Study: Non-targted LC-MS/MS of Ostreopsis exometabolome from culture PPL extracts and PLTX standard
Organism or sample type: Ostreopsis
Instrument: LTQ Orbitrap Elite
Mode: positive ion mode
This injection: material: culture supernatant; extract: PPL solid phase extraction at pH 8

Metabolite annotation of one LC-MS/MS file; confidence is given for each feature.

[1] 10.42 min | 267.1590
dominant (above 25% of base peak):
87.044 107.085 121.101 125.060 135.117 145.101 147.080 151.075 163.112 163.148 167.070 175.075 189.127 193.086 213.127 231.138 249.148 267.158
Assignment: Composition C15H23O4+; not identified further.

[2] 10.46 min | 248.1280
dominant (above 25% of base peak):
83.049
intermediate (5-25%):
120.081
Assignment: Ion C14H18NO3+, likely [M+H]+ of C14H17NO3; structure open.
Candidates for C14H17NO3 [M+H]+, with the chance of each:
  2-(3-methylbut-2-enoylamino)-3-phenylpropanoic acid, CC(C)=CC(=O)NC(Cc1ccccc1)C(=O)O: 0.35
  CC=C(C)C(=O)NC(Cc1ccccc1)C(=O)O (in silico): 0.07
  something else: 0.58

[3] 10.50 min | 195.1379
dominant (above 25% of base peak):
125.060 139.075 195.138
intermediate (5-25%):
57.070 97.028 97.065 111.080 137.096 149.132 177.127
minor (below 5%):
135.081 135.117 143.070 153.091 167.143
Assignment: Composition C12H19O2+; not identified further.

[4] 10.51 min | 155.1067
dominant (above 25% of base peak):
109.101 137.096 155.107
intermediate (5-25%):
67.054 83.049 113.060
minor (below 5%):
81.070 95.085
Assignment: Ion C9H15O2+, likely [M+H]+ of C9H14O2; structure open.
Candidates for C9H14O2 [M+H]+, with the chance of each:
  2-nonen-4-olide, CCCCCC1C=CC(=O)O1: 0.43
  2-butan-2-yl-2,3-dihydropyran-6-one, CCC(C)C1CC=CC(=O)O1: 0.05
  2-butyl-3-methyl-2H-furan-5-one, CCCCC1OC(=O)C=C1C: 0.03
  something else: 0.49

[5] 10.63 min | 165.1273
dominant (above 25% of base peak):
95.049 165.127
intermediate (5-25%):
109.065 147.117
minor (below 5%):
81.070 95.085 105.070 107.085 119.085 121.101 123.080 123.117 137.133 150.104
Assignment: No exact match. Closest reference: Cashmeran, CC1C(C)(C)C2=C(C(=O)CCC2)C1(C)C ([M+H]+ 207.1743), shifted by -42.0470 (-C3H6). Formula C11H16O, [M+H]+. Treat the relationship as a lead only.

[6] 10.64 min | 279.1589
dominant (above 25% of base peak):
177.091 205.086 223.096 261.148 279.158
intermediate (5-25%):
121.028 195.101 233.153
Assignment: Ion C16H23O4+, likely [M+H]+ of C16H22O4; structure open.

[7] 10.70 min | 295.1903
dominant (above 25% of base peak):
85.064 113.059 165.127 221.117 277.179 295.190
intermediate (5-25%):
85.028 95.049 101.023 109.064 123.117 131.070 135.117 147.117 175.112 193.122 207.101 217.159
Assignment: Ion C17H27O4+, likely [M+H]+ of C17H26O4; structure open.

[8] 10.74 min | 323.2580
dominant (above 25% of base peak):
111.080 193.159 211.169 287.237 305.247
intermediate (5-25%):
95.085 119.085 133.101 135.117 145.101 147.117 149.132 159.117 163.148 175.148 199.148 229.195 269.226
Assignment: Composition C20H35O3+; not identified further.

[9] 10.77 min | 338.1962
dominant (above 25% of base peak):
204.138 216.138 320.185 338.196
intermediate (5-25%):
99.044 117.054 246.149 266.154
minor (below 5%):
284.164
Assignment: Composition C18H28NO5+; not identified further.

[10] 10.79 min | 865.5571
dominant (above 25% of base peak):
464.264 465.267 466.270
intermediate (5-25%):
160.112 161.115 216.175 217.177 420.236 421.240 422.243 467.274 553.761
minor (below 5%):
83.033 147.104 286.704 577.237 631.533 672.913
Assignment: Unknown.

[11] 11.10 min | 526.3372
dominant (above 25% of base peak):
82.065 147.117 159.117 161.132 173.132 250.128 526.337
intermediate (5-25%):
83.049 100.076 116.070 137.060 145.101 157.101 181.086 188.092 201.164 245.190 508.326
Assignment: Composition C28H48NO8+; not identified further.

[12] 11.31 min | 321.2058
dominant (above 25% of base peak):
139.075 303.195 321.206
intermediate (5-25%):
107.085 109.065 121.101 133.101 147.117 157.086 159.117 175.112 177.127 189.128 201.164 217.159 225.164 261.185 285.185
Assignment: Composition C19H29O4+; not identified further.

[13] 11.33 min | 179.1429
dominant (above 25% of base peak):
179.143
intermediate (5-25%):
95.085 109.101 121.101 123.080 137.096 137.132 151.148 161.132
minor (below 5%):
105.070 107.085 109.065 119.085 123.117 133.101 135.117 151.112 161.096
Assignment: Composition C12H19O+; not identified further.

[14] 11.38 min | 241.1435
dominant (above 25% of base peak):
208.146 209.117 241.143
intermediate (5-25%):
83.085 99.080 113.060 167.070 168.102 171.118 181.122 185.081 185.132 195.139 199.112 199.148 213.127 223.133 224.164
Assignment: Ion C13H21O4+, likely [M+H]+ of C13H20O4; structure open.

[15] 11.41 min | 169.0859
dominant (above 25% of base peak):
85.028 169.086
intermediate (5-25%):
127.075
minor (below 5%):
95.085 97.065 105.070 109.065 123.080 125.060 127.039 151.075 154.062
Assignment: Ion C9H13O3+, likely [M+H]+ of C9H12O3; structure open.

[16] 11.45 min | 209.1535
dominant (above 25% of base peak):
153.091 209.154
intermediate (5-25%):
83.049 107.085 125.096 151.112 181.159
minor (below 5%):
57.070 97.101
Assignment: Composition C13H21O2+; not identified further.

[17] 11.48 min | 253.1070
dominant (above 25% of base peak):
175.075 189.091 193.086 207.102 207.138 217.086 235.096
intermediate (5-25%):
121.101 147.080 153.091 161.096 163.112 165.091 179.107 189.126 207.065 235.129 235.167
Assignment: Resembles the [M+H]+ spectrum of Hydroxyphenyllactic acid (O=C(O)C(O)Cc1ccc(O)cc1, m/z 183.0652); the precursor differs by +C4H6O. Ion C13H17O5+, neutral C13H16O5. The formula is firmer than the structure.

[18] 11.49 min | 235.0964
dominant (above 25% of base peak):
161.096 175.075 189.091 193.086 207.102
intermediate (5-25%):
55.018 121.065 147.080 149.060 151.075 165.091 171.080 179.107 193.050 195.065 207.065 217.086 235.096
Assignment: Composition C13H15O4+; not identified further. May be an in-source fragment of 17.

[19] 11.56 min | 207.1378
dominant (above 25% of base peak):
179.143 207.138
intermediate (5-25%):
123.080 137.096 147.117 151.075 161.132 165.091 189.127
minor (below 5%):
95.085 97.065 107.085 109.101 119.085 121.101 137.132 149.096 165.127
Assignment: Composition C13H19O2+; not identified further.

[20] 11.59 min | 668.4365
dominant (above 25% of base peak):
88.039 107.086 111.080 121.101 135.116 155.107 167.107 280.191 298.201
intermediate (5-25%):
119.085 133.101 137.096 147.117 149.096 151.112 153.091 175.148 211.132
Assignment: Tentative composition C36H62NO10+.
